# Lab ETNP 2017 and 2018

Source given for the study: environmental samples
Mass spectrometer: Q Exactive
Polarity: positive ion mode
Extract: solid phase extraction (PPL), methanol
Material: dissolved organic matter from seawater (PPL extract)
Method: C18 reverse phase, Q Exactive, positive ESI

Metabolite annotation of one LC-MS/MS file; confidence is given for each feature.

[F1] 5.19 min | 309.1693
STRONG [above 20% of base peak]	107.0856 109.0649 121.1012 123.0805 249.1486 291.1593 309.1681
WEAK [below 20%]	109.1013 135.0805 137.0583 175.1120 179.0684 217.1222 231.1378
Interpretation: Tentative composition C17H25O5+. (p = 0.82).
Annotated peaks: 309.1681 C17H25O5+ precursor | 291.1593 C17H23O4+ loss of H2O | 249.1486 C15H21O3+ loss of C2H4O2 | 231.1378 C15H19O2+ loss of C2H6O3 | 217.1222 C14H17O2+ loss of C3H8O3 | 175.1120 C12H15O+ loss of C5H10O4 | 135.0805 C9H11O+ loss of C8H14O4 | 109.1013 C8H13+ | 109.0649 C7H9O+ | 107.0856 C8H11+

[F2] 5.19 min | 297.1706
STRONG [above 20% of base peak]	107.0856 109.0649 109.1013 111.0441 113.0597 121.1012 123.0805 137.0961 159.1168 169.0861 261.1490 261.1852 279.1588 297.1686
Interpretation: Ion formula C16H25O5+; adduct and structure open. (p = 0.97).
Annotated peaks: 297.1686 C16H25O5+ precursor | 279.1588 C16H23O4+ loss of H2O | 261.1490 C16H21O3+ loss of 2 H2O | 169.0861 C9H13O3+ loss of C7H12O2 | 159.1168 C12H15+ loss of C4H10O5 | 137.0961 C9H13O+ loss of C7H12O4 | 113.0597 C6H9O2+ loss of C10H16O3 | 111.0441 C6H7O2+ loss of C10H18O3 | 109.1013 C8H13+ loss of C8H12O5 | 109.0649 C7H9O+ loss of C9H16O4 | 107.0856 C8H11+ loss of C8H14O5

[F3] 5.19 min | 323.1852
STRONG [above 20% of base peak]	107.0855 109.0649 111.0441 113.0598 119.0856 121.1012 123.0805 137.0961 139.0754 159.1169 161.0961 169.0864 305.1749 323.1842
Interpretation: Tentative composition C18H27O5+. (p = 0.59).
Annotated peaks: 323.1842 C18H27O5+ precursor | 305.1749 C18H25O4+ loss of H2O | 169.0864 C9H13O3+ loss of C9H14O2 | 161.0961 C11H13O+ loss of C7H14O4 | 159.1169 C12H15+ loss of C6H12O5 | 139.0754 C8H11O2+ loss of C10H16O3 | 137.0961 C9H13O+ loss of C9H14O4 | 119.0856 C9H11+ | 113.0598 C6H9O2+ | 111.0441 C6H7O2+ | 109.0649 C7H9O+ | 107.0855 C8H11+

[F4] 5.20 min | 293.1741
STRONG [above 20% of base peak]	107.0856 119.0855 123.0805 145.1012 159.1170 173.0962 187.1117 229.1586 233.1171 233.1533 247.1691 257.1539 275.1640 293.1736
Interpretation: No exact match. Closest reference: Damsin, C=C1C(=O)OC2C1CCC(C)C1CCC(=O)C12C ([M+H]+ 249.1485), shifted by +44.0262 (+C2H4O). 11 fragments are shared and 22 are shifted. Ion C17H25O4+, neutral C17H24O4. Treat the relationship as a lead only.
Annotated peaks: 293.1736 C17H25O4+ precursor | 275.1640 C17H23O3+ loss of H2O | 257.1539 C17H21O2+ loss of 2 H2O | 247.1691 C16H23O2+ loss of CH2O2 | 233.1533 C15H21O2+ loss of C2H4O2 | 233.1171 C14H17O3+ loss of C3H8O | 229.1586 C16H21O+ loss of CH2O2 + H2O | 187.1117 C13H15O+ loss of C4H10O3 | 173.0962 C12H13O+ loss of C5H12O3 | 159.1170 C12H15+ loss of C5H10O4 | 145.1012 C11H13+ loss of C6H12O4 | 119.0855 C9H11+ loss of C8H14O4 | 107.0856 C8H11+ loss of C9H14O4

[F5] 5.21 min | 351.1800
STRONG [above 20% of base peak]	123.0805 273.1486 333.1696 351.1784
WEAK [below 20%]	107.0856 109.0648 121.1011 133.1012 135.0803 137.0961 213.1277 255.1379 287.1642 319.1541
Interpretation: Ion C19H27O6+, likely [M+H]+ of C19H26O6; structure open. (p = 0.86).
Annotated peaks: 351.1784 C19H27O6+ precursor | 333.1696 C19H25O5+ loss of H2O | 319.1541 C18H23O5+ loss of CH4O | 287.1642 C18H23O3+ loss of CH2O2 + H2O | 273.1486 C17H21O3+ loss of C2H6O3 | 255.1379 C17H19O2+ loss of C2H8O4 | 213.1277 C15H17O+ loss of C4H10O5 | 137.0961 C9H13O+ | 135.0803 C9H11O+ | 133.1012 C10H13+ | 109.0648 C7H9O+ | 107.0856 C8H11+

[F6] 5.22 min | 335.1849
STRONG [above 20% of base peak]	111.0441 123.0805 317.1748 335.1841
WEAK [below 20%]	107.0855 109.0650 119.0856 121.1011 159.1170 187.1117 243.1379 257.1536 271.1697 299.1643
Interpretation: Ion formula C19H27O5+; adduct and structure open. (p = 0.99).
Annotated peaks: 335.1841 C19H27O5+ precursor | 317.1748 C19H25O4+ loss of H2O | 299.1643 C19H23O3+ loss of 2 H2O | 271.1697 C18H23O2+ loss of CH2O2 + H2O | 257.1536 C17H21O2+ loss of C2H6O3 | 243.1379 C16H19O2+ loss of C3H8O3 | 187.1117 C13H15O+ loss of C6H12O4 | 159.1170 C12H15+ loss of C7H12O5 | 119.0856 C9H11+ | 111.0441 C6H7O2+ | 109.0650 C7H9O+ | 107.0855 C8H11+

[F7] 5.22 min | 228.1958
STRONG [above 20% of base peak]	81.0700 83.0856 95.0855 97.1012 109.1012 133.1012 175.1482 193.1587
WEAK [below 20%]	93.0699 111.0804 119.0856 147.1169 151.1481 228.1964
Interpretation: Ion formula C13H26NO2+; adduct and structure open. Class: Fatty Acyls. (p = 1.00).
Annotated peaks: 228.1964 C13H26NO2+ precursor | 193.1587 C13H21O+ loss of H2O + NH3 | 175.1482 C13H19+ loss of 2 H2O + NH3 | 151.1481 C11H19+ loss of C2H7NO2 | 147.1169 C11H15+ loss of C2H11NO2 | 133.1012 C10H13+ loss of C3H13NO2 | 119.0856 C9H11+ loss of C4H15NO2 | 111.0804 C7H11O+ loss of C6H15NO | 109.1012 C8H13+ loss of C5H13NO2 | 97.1012 C7H13+ loss of C6H13NO2 | 95.0855 C7H11+ loss of C6H15NO2 | 93.0699 C7H9+ loss of C6H17NO2 | 83.0856 C6H11+ loss of C7H15NO2 | 81.0700 C6H9+ loss of C7H17NO2

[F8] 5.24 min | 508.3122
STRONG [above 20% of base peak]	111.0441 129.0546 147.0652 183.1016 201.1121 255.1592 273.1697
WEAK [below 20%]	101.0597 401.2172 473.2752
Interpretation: Ion C24H46NO10+, likely [M+NH4]+ of C24H42O10; structure open. (p = 0.97).
Annotated peaks: 473.2752 C24H41O9+ loss of H2O + NH3 | 273.1697 C14H25O5+ | 255.1592 C14H23O4+ | 201.1121 C10H17O4+ | 183.1016 C10H15O3+ | 147.0652 C6H11O4+ | 129.0546 C6H9O3+ | 111.0441 C6H7O2+ | 101.0597 C5H9O2+
Structure candidates for C24H42O10 [M+NH4]+, most likely first: O=C(CCCCC(=O)OCCCCOC(=O)CCCCC(=O)OCCCCO)OCCCCO: 26% | not listed: 74%

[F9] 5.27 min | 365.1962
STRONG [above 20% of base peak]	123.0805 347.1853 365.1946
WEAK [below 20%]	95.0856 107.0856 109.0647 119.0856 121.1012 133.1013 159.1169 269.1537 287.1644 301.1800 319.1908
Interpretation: Ion formula C20H29O6+; adduct and structure open. (p = 1.00).
Annotated peaks: 365.1946 C20H29O6+ precursor | 347.1853 C20H27O5+ loss of H2O | 319.1908 C19H27O4+ loss of CH2O2 | 301.1800 C19H25O3+ loss of CH2O2 + H2O | 287.1644 C18H23O3+ loss of C2H6O3 | 269.1537 C18H21O2+ loss of C2H8O4 | 159.1169 C12H15+ | 133.1013 C10H13+ | 119.0856 C9H11+ | 109.0647 C7H9O+ | 107.0856 C8H11+ | 95.0856 C7H11+

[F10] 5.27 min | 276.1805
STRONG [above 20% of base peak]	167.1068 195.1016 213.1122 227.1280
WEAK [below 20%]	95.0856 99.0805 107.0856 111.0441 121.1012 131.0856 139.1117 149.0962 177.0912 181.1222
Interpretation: Ion formula C13H26NO5+; adduct and structure open. (p = 1.00).
Annotated peaks: 227.1280 C12H19O4+ loss of CH7NO | 213.1122 C11H17O4+ loss of C2H9NO | 195.1016 C11H15O3+ loss of C2H11NO2 | 181.1222 C11H17O2+ loss of C2H9NO3 | 177.0912 C11H13O2+ loss of C2H13NO3 | 167.1068 C10H15O2+ loss of C3H11NO3 | 149.0962 C10H13O+ loss of C3H13NO4 | 139.1117 C9H15O+ loss of C4H11NO4 | 131.0856 C10H11+ loss of C3H15NO5 | 111.0441 C6H7O2+ loss of C7H19NO3 | 107.0856 C8H11+ loss of C5H15NO5 | 99.0805 C6H11O+ loss of C7H15NO4 | 95.0856 C7H11+ loss of C6H15NO5

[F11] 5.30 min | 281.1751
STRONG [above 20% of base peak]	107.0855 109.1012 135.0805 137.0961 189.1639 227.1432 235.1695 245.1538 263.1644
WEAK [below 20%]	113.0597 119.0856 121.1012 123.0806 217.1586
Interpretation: Ion formula C16H25O4+; adduct and structure open. (p = 1.00).
Annotated peaks: 263.1644 C16H23O3+ loss of H2O | 245.1538 C16H21O2+ loss of 2 H2O | 235.1695 C15H23O2+ loss of CH2O2 | 227.1432 C16H19O+ loss of 3 H2O | 217.1586 C15H21O+ loss of CH2O2 + H2O | 189.1639 C14H21+ loss of C2H4O4 | 137.0961 C9H13O+ loss of C7H12O3 | 135.0805 C9H11O+ loss of C7H14O3 | 119.0856 C9H11+ loss of C7H14O4 | 113.0597 C6H9O2+ loss of C10H16O2 | 109.1012 C8H13+ loss of C8H12O4 | 107.0855 C8H11+ loss of C8H14O4

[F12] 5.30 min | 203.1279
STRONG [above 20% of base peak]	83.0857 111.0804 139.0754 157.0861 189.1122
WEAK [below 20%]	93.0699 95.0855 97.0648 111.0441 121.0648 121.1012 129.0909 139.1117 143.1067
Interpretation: Ion C10H19O4+, likely [M+H]+ of C10H18O4; structure open. Class: Fatty Acyls. (p = 0.98).
Annotated peaks: 189.1122 C9H17O4+ loss of CH2 | 157.0861 C8H13O3+ loss of C2H6O | 143.1067 C8H15O2+ loss of C2H4O2 | 139.1117 C9H15O+ loss of CH2O2 + H2O | 139.0754 C8H11O2+ loss of C2H8O2 | 129.0909 C7H13O2+ loss of C3H6O2 | 121.0648 C8H9O+ loss of C2H10O3 | 111.0804 C7H11O+ loss of C3H8O3 | 111.0441 C6H7O2+ loss of C4H12O2 | 97.0648 C6H9O+ loss of C4H10O3 | 95.0855 C7H11+ loss of C3H8O4 | 93.0699 C7H9+ loss of C3H10O4 | 83.0857 C6H11+ loss of C4H8O4
Structure candidates for C10H18O4 [M+H]+, most likely first: 8-ethoxy-8-oxooctanoic acid, CCOC(=O)CCCCCCC(=O)O: 18% | Dimethyl suberate, COC(=O)CCCCCCC(=O)OC: 13% | Sebacic acid, O=C(O)CCCCCCCCC(=O)O: 9% | COC(=O)CCCCCCCC(=O)O: 8% | not listed: 52%

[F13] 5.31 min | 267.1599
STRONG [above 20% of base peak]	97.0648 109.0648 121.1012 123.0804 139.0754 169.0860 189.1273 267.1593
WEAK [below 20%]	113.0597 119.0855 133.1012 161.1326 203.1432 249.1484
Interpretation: Ion formula C15H23O4+; adduct and structure open. (p = 1.00).
Annotated peaks: 267.1593 C15H23O4+ precursor | 249.1484 C15H21O3+ loss of H2O | 203.1432 C14H19O+ loss of CH2O2 + H2O | 189.1273 C13H17O+ loss of C2H6O3 | 169.0860 C9H13O3+ loss of C6H10O | 161.1326 C12H17+ loss of C3H6O4 | 139.0754 C8H11O2+ loss of C7H12O2 | 133.1012 C10H13+ loss of C5H10O4 | 119.0855 C9H11+ loss of C6H12O4 | 113.0597 C6H9O2+ loss of C9H14O2 | 109.0648 C7H9O+ loss of C8H14O3 | 97.0648 C6H9O+ loss of C9H14O3

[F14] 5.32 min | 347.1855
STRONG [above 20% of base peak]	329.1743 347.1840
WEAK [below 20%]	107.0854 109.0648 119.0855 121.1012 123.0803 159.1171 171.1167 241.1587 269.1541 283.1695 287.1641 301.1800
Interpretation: Ion formula C20H27O5+; adduct and structure open. (p = 0.99).
Annotated peaks: 347.1840 C20H27O5+ precursor | 329.1743 C20H25O4+ loss of H2O | 301.1800 C19H25O3+ loss of CH2O2 | 287.1641 C18H23O3+ loss of C2H4O2 | 283.1695 C19H23O2+ loss of CH2O2 + H2O | 269.1541 C18H21O2+ loss of C2H6O3 | 241.1587 C17H21O+ loss of C3H6O4 | 171.1167 C13H15+ loss of C7H12O5 | 159.1171 C12H15+ loss of C8H12O5 | 119.0855 C9H11+ | 109.0648 C7H9O+ | 107.0854 C8H11+

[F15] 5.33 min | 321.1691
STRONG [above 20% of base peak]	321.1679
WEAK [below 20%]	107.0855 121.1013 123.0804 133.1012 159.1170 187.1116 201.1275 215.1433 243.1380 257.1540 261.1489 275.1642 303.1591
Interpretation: Ion formula C18H25O5+; adduct and structure open. (p = 1.00).
Annotated peaks: 321.1679 C18H25O5+ precursor | 303.1591 C18H23O4+ loss of H2O | 275.1642 C17H23O3+ loss of CH2O2 | 261.1489 C16H21O3+ loss of C2H4O2 | 257.1540 C17H21O2+ loss of CH2O2 + H2O | 243.1380 C16H19O2+ loss of C2H6O3 | 215.1433 C15H19O+ loss of C3H6O4 | 201.1275 C14H17O+ loss of C4H8O4 | 187.1116 C13H15O+ loss of C5H10O4 | 159.1170 C12H15+ loss of C6H10O5 | 133.1012 C10H13+ loss of C8H12O5 | 107.0855 C8H11+

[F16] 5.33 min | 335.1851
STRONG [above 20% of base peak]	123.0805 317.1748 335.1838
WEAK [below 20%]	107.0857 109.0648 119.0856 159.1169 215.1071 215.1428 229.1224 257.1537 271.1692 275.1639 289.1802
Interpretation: Ion formula C19H27O5+; adduct and structure open. (p = 1.00).
Annotated peaks: 335.1838 C19H27O5+ precursor | 317.1748 C19H25O4+ loss of H2O | 289.1802 C18H25O3+ loss of CH2O2 | 275.1639 C17H23O3+ loss of C2H4O2 | 271.1692 C18H23O2+ loss of CH2O2 + H2O | 257.1537 C17H21O2+ loss of C2H6O3 | 229.1224 C15H17O2+ loss of C4H10O3 | 215.1428 C15H19O+ loss of C4H8O4 | 215.1071 C14H15O2+ loss of C5H12O3 | 159.1169 C12H15+ loss of C7H12O5 | 119.0856 C9H11+ | 109.0648 C7H9O+ | 107.0857 C8H11+

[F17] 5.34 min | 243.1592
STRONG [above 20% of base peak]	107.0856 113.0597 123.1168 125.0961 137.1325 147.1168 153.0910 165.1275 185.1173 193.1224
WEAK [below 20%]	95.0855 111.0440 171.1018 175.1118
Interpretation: Ion formula C13H23O4+; adduct and structure open. (p = 1.00).
Annotated peaks: 193.1224 C12H17O2+ loss of CH6O2 | 185.1173 C10H17O3+ loss of C3H6O | 175.1118 C12H15O+ loss of CH8O3 | 171.1018 C9H15O3+ loss of C4H8O | 165.1275 C11H17O+ loss of C2H6O3 | 153.0910 C9H13O2+ loss of C4H10O2 | 147.1168 C11H15+ loss of C2H8O4 | 137.1325 C10H17+ loss of C3H6O4 | 125.0961 C8H13O+ loss of C5H10O3 | 123.1168 C9H15+ loss of C4H8O4 | 113.0597 C6H9O2+ loss of C7H14O2 | 111.0440 C6H7O2+ loss of C7H16O2 | 107.0856 C8H11+ loss of C5H12O4 | 95.0855 C7H11+ loss of C6H12O4

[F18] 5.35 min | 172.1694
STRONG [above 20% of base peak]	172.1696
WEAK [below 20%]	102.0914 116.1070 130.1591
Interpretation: Ion C10H22NO+, likely [M+H]+ of C10H21NO; structure open. (p = 0.95).
Annotated peaks: 172.1696 C10H22NO+ precursor | 130.1591 C8H20N+ loss of C2H2O | 116.1070 C6H14NO+ loss of C4H8 | 102.0914 C5H12NO+ loss of C5H10
Structure candidates for C10H21NO [M+H]+, most likely first: N,N-Dibutylacetamide, CCCCN(CCCC)C(C)=O: 26% | N-pentylpentanamide, CCCCCNC(=O)CCCC: 21% | N-octylacetamide, CCCCCCCCNC(C)=O: 3% | not listed: 50%

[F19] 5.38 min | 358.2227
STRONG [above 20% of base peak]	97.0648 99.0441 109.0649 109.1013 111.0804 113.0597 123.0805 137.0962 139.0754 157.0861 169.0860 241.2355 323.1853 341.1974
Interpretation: Ion formula C18H32NO6+; adduct and structure open. (p = 1.00).
Annotated peaks: 341.1974 C18H29O6+ loss of NH3 | 323.1853 C18H27O5+ loss of H2O + NH3 | 169.0860 C9H13O3+ loss of C9H19NO3 | 157.0861 C8H13O3+ | 139.0754 C8H11O2+ | 137.0962 C9H13O+ | 113.0597 C6H9O2+ | 111.0804 C7H11O+ | 109.1013 C8H13+ | 109.0649 C7H9O+ | 99.0441 C5H7O2+ | 97.0648 C6H9O+

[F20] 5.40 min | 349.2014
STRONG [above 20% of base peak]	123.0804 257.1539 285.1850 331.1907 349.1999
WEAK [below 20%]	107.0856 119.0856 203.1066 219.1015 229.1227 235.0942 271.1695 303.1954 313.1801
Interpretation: Ion formula C20H29O5+; adduct and structure open. (p = 1.00).
Annotated peaks: 349.1999 C20H29O5+ precursor | 331.1907 C20H27O4+ loss of H2O | 313.1801 C20H25O3+ loss of 2 H2O | 303.1954 C19H27O3+ loss of CH2O2 | 285.1850 C19H25O2+ loss of CH2O2 + H2O | 271.1695 C18H23O2+ loss of C2H6O3 | 257.1539 C17H21O2+ loss of C3H8O3 | 229.1227 C15H17O2+ loss of C5H12O3 | 219.1015 C13H15O3+ loss of C7H14O2 | 203.1066 C13H15O2+ loss of C7H14O3 | 119.0856 C9H11+ | 107.0856 C8H11+

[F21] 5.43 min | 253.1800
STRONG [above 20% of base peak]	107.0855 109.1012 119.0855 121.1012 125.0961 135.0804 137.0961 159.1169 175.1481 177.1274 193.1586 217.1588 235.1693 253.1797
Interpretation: Ion formula C15H25O3+; adduct and structure open. (p = 1.00).
Annotated peaks: 253.1797 C15H25O3+ precursor | 235.1693 C15H23O2+ loss of H2O | 217.1588 C15H21O+ loss of 2 H2O | 193.1586 C13H21O+ loss of C2H4O2 | 177.1274 C12H17O+ loss of C3H8O2 | 175.1481 C13H19+ loss of C2H6O3 | 159.1169 C12H15+ loss of C3H10O3 | 137.0961 C9H13O+ loss of C6H12O2 | 135.0804 C9H11O+ loss of C6H14O2 | 125.0961 C8H13O+ loss of C7H12O2 | 119.0855 C9H11+ loss of C6H14O3 | 109.1012 C8H13+ loss of C7H12O3 | 107.0855 C8H11+ loss of C7H14O3

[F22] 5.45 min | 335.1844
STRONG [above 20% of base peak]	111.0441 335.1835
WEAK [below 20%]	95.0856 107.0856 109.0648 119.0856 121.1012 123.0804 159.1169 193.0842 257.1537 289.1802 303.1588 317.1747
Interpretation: Ion formula C19H27O5+; adduct and structure open. (p = 1.00).
Annotated peaks: 335.1835 C19H27O5+ precursor | 317.1747 C19H25O4+ loss of H2O | 303.1588 C18H23O4+ loss of CH4O | 289.1802 C18H25O3+ loss of CH2O2 | 257.1537 C17H21O2+ loss of C2H6O3 | 159.1169 C12H15+ loss of C7H12O5 | 119.0856 C9H11+ | 111.0441 C6H7O2+ | 109.0648 C7H9O+ | 107.0856 C8H11+ | 95.0856 C7H11+

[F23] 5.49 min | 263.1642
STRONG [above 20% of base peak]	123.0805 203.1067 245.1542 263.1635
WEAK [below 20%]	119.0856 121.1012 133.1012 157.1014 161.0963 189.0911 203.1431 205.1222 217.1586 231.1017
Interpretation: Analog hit: Damsin | C=C1C(=O)OC2C1CCC(C)C1CCC(=O)C12C | [M+H]+ | delta +14.0157 | +CH2. 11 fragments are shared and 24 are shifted. Formula C16H22O3, [M+H]+. The formula is firmer than the structure.
Annotated peaks: 263.1635 C16H23O3+ precursor | 245.1542 C16H21O2+ loss of H2O | 217.1586 C15H21O+ loss of CH2O2 | 205.1222 C13H17O2+ loss of C3H6O | 203.1431 C14H19O+ loss of C2H4O2 | 203.1067 C13H15O2+ loss of C3H8O | 189.0911 C12H13O2+ loss of C4H10O | 161.0963 C11H13O+ loss of C5H10O2 | 157.1014 C12H13+ loss of C4H10O3 | 133.1012 C10H13+ loss of C6H10O3 | 119.0856 C9H11+ loss of C7H12O3

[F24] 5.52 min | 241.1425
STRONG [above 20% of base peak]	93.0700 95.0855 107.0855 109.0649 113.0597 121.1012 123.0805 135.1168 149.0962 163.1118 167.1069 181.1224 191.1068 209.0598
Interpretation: Ion formula C13H21O4+; adduct and structure open. (p = 1.00).
Annotated peaks: 191.1068 C12H15O2+ loss of CH6O2 | 181.1224 C11H17O2+ loss of C2H4O2 | 167.1069 C10H15O2+ loss of C3H6O2 | 163.1118 C11H15O+ loss of C2H6O3 | 149.0962 C10H13O+ loss of C3H8O3 | 135.1168 C10H15+ loss of C3H6O4 | 113.0597 C6H9O2+ loss of C7H12O2 | 109.0649 C7H9O+ loss of C6H12O3 | 107.0855 C8H11+ loss of C5H10O4 | 95.0855 C7H11+ loss of C6H10O4 | 93.0700 C7H9+ loss of C6H12O4

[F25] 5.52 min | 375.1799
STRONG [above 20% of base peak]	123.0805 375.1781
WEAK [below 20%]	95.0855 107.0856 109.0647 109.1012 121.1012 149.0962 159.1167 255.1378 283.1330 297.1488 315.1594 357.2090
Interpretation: Unassigned.

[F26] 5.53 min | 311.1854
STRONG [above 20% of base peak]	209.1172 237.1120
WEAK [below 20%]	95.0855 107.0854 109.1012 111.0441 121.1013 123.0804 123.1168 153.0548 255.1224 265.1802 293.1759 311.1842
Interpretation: Ion formula C17H27O5+; adduct and structure open. (p = 0.94).
Annotated peaks: 311.1842 C17H27O5+ precursor | 293.1759 C17H25O4+ loss of H2O | 265.1802 C16H25O3+ loss of CH2O2 | 255.1224 C13H19O5+ loss of C4H8 | 237.1120 C13H17O4+ loss of C4H10O | 209.1172 C12H17O3+ loss of C5H10O2 | 153.0548 C8H9O3+ loss of C9H18O2 | 123.1168 C9H15+ loss of C8H12O5 | 111.0441 C6H7O2+ | 109.1012 C8H13+ | 107.0854 C8H11+ | 95.0855 C7H11+

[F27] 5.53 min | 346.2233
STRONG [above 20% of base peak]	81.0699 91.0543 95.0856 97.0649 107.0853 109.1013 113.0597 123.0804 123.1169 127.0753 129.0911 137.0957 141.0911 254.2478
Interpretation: Ion formula C17H32NO6+; adduct and structure open. (p = 0.98).
Annotated peaks: 141.0911 C8H13O2+ | 137.0957 C9H13O+ | 129.0911 C7H13O2+ | 127.0753 C7H11O2+ | 123.1169 C9H15+ | 113.0597 C6H9O2+ | 109.1013 C8H13+ | 107.0853 C8H11+ | 97.0649 C6H9O+ | 95.0856 C7H11+ | 91.0543 C7H7+ | 81.0699 C6H9+

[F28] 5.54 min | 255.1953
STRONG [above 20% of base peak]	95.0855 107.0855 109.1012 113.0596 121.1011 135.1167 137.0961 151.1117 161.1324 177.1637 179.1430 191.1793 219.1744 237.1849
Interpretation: Ion formula C15H27O3+; adduct and structure open. (p = 1.00).
Annotated peaks: 237.1849 C15H25O2+ loss of H2O | 219.1744 C15H23O+ loss of 2 H2O | 191.1793 C14H23+ loss of CH2O2 + H2O | 179.1430 C12H19O+ loss of C3H8O2 | 177.1637 C13H21+ loss of C2H6O3 | 161.1324 C12H17+ loss of C3H10O3 | 151.1117 C10H15O+ loss of C5H12O2 | 137.0961 C9H13O+ loss of C6H14O2 | 135.1167 C10H15+ loss of C5H12O3 | 113.0596 C6H9O2+ loss of C9H18O | 109.1012 C8H13+ loss of C7H14O3 | 107.0855 C8H11+ loss of C7H16O3 | 95.0855 C7H11+ loss of C8H16O3

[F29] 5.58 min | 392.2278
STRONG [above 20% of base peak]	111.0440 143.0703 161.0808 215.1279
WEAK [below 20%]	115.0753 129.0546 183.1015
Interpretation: Ion C18H34NO8+, likely [M+NH4]+ of C18H30O8; structure open. (p = 1.00).
Annotated peaks: 215.1279 C11H19O4+ loss of C7H15NO4 | 183.1015 C10H15O3+ | 161.0808 C7H13O4+ | 143.0703 C7H11O3+ | 129.0546 C6H9O3+ | 115.0753 C6H11O2+ | 111.0440 C6H7O2+
Structure candidates for C18H30O8 [M+NH4]+, most likely first: COC(=O)CCCCC(=O)OCCCCOC(=O)CCCCC(=O)OC: 31% | not listed: 69%

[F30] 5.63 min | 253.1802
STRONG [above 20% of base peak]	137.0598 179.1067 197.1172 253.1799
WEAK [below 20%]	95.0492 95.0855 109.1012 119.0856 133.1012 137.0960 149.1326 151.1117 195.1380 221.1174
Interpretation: Ion C15H25O3+, likely [M+H]+ of C15H24O3; structure open. (p = 0.92).
Annotated peaks: 253.1799 C15H25O3+ precursor | 197.1172 C11H17O3+ loss of C4H8 | 195.1380 C12H19O2+ loss of C3H6O | 179.1067 C11H15O2+ loss of C4H10O | 151.1117 C10H15O+ loss of C5H10O2 | 149.1326 C11H17+ loss of C4H8O3 | 137.0960 C9H13O+ loss of C6H12O2 | 137.0598 C8H9O2+ loss of C7H16O | 133.1012 C10H13+ loss of C5H12O3 | 119.0856 C9H11+ loss of C6H14O3 | 109.1012 C8H13+ loss of C7H12O3 | 95.0855 C7H11+ loss of C8H14O3 | 95.0492 C6H7O+ loss of C9H18O2

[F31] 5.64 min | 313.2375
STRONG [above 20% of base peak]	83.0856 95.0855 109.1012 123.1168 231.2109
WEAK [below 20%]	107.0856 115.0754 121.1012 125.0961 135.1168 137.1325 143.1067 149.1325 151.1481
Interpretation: Level 3: related to the [M+H]+ ion of Nephrosteranic acid, CCCCCCCCCCCC1OC(=O)C(C)C1C(=O)O, with +CH2 (+14.0157 Da). (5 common, 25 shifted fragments) Formula C18H32O4, [M+H]+. Treat the relationship as a lead only.
Annotated peaks: 231.2109 C17H27+ loss of CH6O4 | 151.1481 C11H19+ loss of C7H14O4 | 149.1325 C11H17+ loss of C7H16O4 | 137.1325 C10H17+ loss of C8H16O4 | 135.1168 C10H15+ loss of C8H18O4 | 125.0961 C8H13O+ loss of C10H20O3 | 123.1168 C9H15+ loss of C9H18O4 | 109.1012 C8H13+ | 107.0856 C8H11+ | 95.0855 C7H11+ | 83.0856 C6H11+

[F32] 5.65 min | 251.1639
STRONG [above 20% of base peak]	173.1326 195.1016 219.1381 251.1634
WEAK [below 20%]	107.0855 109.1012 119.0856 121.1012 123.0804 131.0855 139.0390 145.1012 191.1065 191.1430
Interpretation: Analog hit: Methyl jasmonate | CCC=CCC1C(=O)CCC1CC(=O)OC | [M+H]+ | delta +26.0157 | +C2H2. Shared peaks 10, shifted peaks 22. That gives C15H22O3 ([M+H]+). The formula is firmer than the structure.
Annotated peaks: 251.1634 C15H23O3+ precursor | 219.1381 C14H19O2+ loss of CH4O | 195.1016 C11H15O3+ loss of C4H8 | 191.1430 C13H19O+ loss of C2H4O2 | 191.1065 C12H15O2+ loss of C3H8O | 173.1326 C13H17+ loss of C2H6O3 | 145.1012 C11H13+ loss of C4H10O3 | 131.0855 C10H11+ loss of C5H12O3 | 119.0856 C9H11+ loss of C6H12O3 | 109.1012 C8H13+ loss of C7H10O3 | 107.0855 C8H11+ loss of C7H12O3

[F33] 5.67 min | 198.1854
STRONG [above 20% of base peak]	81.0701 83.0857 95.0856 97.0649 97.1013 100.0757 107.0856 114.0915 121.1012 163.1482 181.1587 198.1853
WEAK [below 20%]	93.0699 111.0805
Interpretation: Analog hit: 3-hydroxylauric acid | CCCCCCCCCC(O)CC(=O)O | [M+H-H2O]+ | delta -0.9840 | +HN -O. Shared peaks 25, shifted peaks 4. That gives C12H24NO+. Suggests O replaced by NH (such as acid to amide). Treat the relationship as a lead only.
Annotated peaks: 198.1853 C12H24NO+ precursor | 181.1587 C12H21O+ loss of NH3 | 163.1482 C12H19+ loss of H2O + NH3 | 114.0915 C6H12NO+ loss of C6H12 | 111.0805 C7H11O+ loss of C5H13N | 107.0856 C8H11+ loss of C4H13NO | 100.0757 C5H10NO+ loss of C7H14 | 97.1013 C7H13+ loss of C5H11NO | 97.0649 C6H9O+ loss of C6H15N | 95.0856 C7H11+ loss of C5H13NO | 93.0699 C7H9+ loss of C5H15NO | 83.0857 C6H11+ loss of C6H13NO | 81.0701 C6H9+ loss of C6H15NO
